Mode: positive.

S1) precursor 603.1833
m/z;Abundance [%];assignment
147.0437;13.1;C9H7O2+
177.0538;28.9;C10H9O3+
187.0361;11.2;C9H8NaO3+
201.0526;17.9;C10H10NaO3+
378.1074;12.0;C20H19NaO6+•
390.1058;9.8;
393.0943;34.6;C20H18NaO7+
408.1180;100.0;C21H21NaO7+•
409.1230;19.1;
603.1830;49.8;precursor
Likely formula C31H32O11 ([M+Na]+, ion C31H32NaO11+). Likely class: 2-arylbenzofuran flavonoids. Confidence 0.98. Eluted at 259 s.
Ranked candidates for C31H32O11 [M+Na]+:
- 16% COc1cc(C(=O)C(CO)Oc2c(OC)cc(C3Oc4c(OC)cc(C=CC=O)cc4C3CO)cc2OC)ccc1O (in silico)
- 84% none of these

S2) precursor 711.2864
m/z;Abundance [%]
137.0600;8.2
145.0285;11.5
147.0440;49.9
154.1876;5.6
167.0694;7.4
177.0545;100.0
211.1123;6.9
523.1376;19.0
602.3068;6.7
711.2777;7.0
Unassigned. Eluted at 257 s.

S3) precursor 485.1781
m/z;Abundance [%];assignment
147.0440;2.3;
165.0522;2.8;
177.0522;30.2;C8H10NaO3+
178.0559;2.2;
189.0520;16.4;C9H10NaO3+
245.0770;2.7;
247.0943;4.2;C12H16NaO4+
331.1150;100.0;C16H20NaO6+ (loss of C8H10O3)
332.1185;9.2;
485.1779;72.6;precursor
Likely formula C24H30O9 ([M+Na]+, ion C24H30NaO9+). Confidence 0.96. Eluted at 261 s.

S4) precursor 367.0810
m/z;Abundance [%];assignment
147.0440;100.0;C9H7O2+
177.0546;19.7;C10H9O3+ (loss of C10H6O4)
221.0442;83.3;C11H9O5+ (loss of C9H6O2)
307.0595;17.5;C18H11O5+ (loss of C2H4O2)
311.0912;16.2;C18H15O5+ (loss of C2O2)
321.0752;12.6;C19H13O5+ (loss of CH2O2)
335.0560;14.8;C19H11O6+ (loss of CH4O)
339.0851;17.2;C19H15O6+ (loss of CO)
349.0699;26.0;C20H13O6+ (loss of H2O)
367.0806;54.2;precursor
Composition C20H15O7+; not identified further. Confidence 0.99. Eluted at 263 s.

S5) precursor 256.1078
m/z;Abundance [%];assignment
62.0605;11.9;C2H8NO+ (loss of C12H6N2O)
130.0650;8.5;C9H8N+ (loss of C5H6N2O2)
157.0762;16.3;C10H9N2+ (loss of C4H5NO2)
183.0915;15.4;C12H11N2+ (loss of C2H3NO2)
185.0710;26.5;C11H9N2O+ (loss of C3H5NO)
185.1069;6.8;C12H13N2+ (loss of C2HNO2)
211.0858;5.7;C13H11N2O+ (loss of CH3NO)
237.1483;5.9;
238.1802;9.7;
256.1077;100.0;precursor
Composition C14H14N3O2+; not identified further. Confidence 1.00. Eluted at 258 s.

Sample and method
Source given for the study: C57BL/6N
Mass spectrometer: Q Exactive
Sample metadata: method: C18 reverse phase, positive mode, Q Exactive; extract: methanol-water (1:1); material: rodent bedding; latitude and longitude as deposited: 42.06 N, 87.67 W; time: post stress
Title: ONR Primary - Stool
Repository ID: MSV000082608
